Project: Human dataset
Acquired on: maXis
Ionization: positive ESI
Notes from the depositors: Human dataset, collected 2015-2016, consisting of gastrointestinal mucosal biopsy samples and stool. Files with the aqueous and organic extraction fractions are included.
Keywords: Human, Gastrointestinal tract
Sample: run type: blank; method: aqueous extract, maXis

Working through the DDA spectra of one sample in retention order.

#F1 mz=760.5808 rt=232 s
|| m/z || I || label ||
|| 120.081 || 157 ||  ||
|| 129.107 || 128 ||  ||
|| 136.081 || 83 ||  ||
|| 155.083 || 99 || C5H16O3P+ ||
|| 159.091 || 133 ||  ||
|| 183.151 || 93 ||  ||
|| 184.073 || 999 || C5H15NO4P+ ||
|| 212.104 || 143 || C7H19NO4P+ ||
|| 249.161 || 94 ||  ||
|| 255.073 || 84 ||  ||
|| 280.123 || 89 ||  ||
|| 284.193 || 116 ||  ||
|| 501.259 || 84 ||  ||
|| 540.313 || 102 ||  ||
|| 590.302 || 84 ||  ||
|| 609.263 || 83 ||  ||
|| 622.343 || 83 ||  ||
|| 744.879 || 84 ||  ||
-> Lipid: PC 34:1 (C42H82NO8P, [M+H]+).

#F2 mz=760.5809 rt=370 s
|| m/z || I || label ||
|| 102.054 || 72 || C4H8NO2+ ||
|| 110.072 || 113 ||  ||
|| 124.999 || 105 || C2H6O4P+ ||
|| 129.103 || 237 ||  ||
|| 130.061 || 97 ||  ||
|| 142.080 || 78 ||  ||
|| 155.087 || 71 ||  ||
|| 159.089 || 104 ||  ||
|| 164.055 || 88 || C5H10NO5+ ||
|| 171.110 || 75 ||  ||
|| 184.074 || 999 ||  ||
|| 213.102 || 68 ||  ||
|| 229.109 || 104 ||  ||
|| 230.105 || 77 ||  ||
|| 262.127 || 71 ||  ||
|| 304.141 || 110 ||  ||
|| 403.200 || 84 || C23H32O4P+ ||
|| 486.308 || 68 ||  ||
-> PC 34:1, C42H82NO8P, [M+H]+; phosphatidylcholine by its class-specific fragments. Sum composition; the individual chains are not resolved.

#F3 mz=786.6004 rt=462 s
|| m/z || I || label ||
|| 105.061 || 113 ||  ||
|| 130.068 || 275 ||  ||
|| 132.107 || 141 ||  ||
|| 159.089 || 120 ||  ||
|| 183.146 || 130 ||  ||
|| 184.073 || 999 || C5H15NO4P+ ||
|| 184.107 || 158 ||  ||
|| 203.122 || 145 ||  ||
|| 204.084 || 110 ||  ||
|| 211.956 || 115 ||  ||
|| 229.961 || 118 ||  ||
|| 282.179 || 139 ||  ||
|| 417.730 || 121 ||  ||
|| 470.781 || 153 ||  ||
|| 486.584 || 134 ||  ||
|| 546.248 || 144 ||  ||
|| 596.399 || 137 ||  ||
|| 605.555 || 145 ||  ||
-> [M+H]+ of PC 36:2, C44H84NO8P (rule-based lipid annotation).

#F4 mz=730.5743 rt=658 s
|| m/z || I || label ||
|| 107.087 || 145 ||  ||
|| 123.119 || 208 ||  ||
|| 184.075 || 850 || C12H10NO+ ||
|| 240.156 || 122 ||  ||
|| 247.243 || 163 || C18H31+ ||
|| 295.105 || 128 ||  ||
|| 305.208 || 133 || C19H29O3+ ||
|| 307.306 || 213 ||  ||
|| 339.290 || 999 || C21H39O3+ ||
|| 339.340 || 173 ||  ||
|| 340.299 || 397 || C24H38N+ ||
|| 392.298 || 131 ||  ||
|| 403.313 || 110 ||  ||
|| 448.316 || 110 || C23H47NO5P+ ||
|| 506.348 || 114 ||  ||
|| 591.565 || 135 ||  ||
|| 687.367 || 122 ||  ||
|| 728.451 || 110 ||  ||
-> Best ion formula, uncertain: C41H81NO7P+. Likely class: Glycerophospholipids.

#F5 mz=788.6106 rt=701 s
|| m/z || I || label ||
|| 98.991 || 103 ||  ||
|| 120.101 || 139 || C5H14NO2+ ||
|| 125.839 || 109 ||  ||
|| 159.092 || 217 ||  ||
|| 159.186 || 111 ||  ||
|| 183.112 || 116 || C7H20O3P+ ||
|| 184.074 || 999 ||  ||
|| 201.124 || 166 ||  ||
|| 215.140 || 100 ||  ||
|| 227.103 || 165 || C8H20O5P+ ||
|| 260.149 || 106 || C12H22NO5+ ||
|| 280.153 || 103 || C15H22NO4+ ||
|| 335.973 || 109 ||  ||
|| 377.153 || 102 ||  ||
|| 500.270 || 117 ||  ||
|| 505.795 || 113 ||  ||
|| 605.540 || 148 ||  ||
|| 606.570 || 105 ||  ||
-> Lipid: PC 36:1 (C44H86NO8P, [M+H]+).

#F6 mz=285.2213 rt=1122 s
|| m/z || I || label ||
|| 93.074 || 77 ||  ||
|| 109.100 || 87 || C8H13+ (C12H16O lost) ||
|| 121.100 || 89 || C9H13+ (C11H16O lost) ||
|| 131.084 || 127 || C10H11+ (C10H18O lost) ||
|| 133.101 || 83 || C10H13+ (C10H16O lost) ||
|| 143.087 || 76 ||  ||
|| 147.085 || 70 ||  ||
|| 159.114 || 86 ||  ||
|| 171.117 || 109 || C13H15+ (C7H14O lost) ||
|| 175.115 || 97 ||  ||
|| 181.157 || 83 || C12H21O+ (C8H8 lost) ||
|| 186.102 || 71 ||  ||
|| 201.126 || 118 || C14H17O+ (C6H12 lost) ||
|| 213.168 || 87 ||  ||
|| 217.160 || 74 ||  ||
|| 229.160 || 72 || C16H21O+ (C4H8 lost) ||
|| 233.897 || 120 ||  ||
|| 285.220 || 999 || precursor ||
-> The ion is C20H29O+.
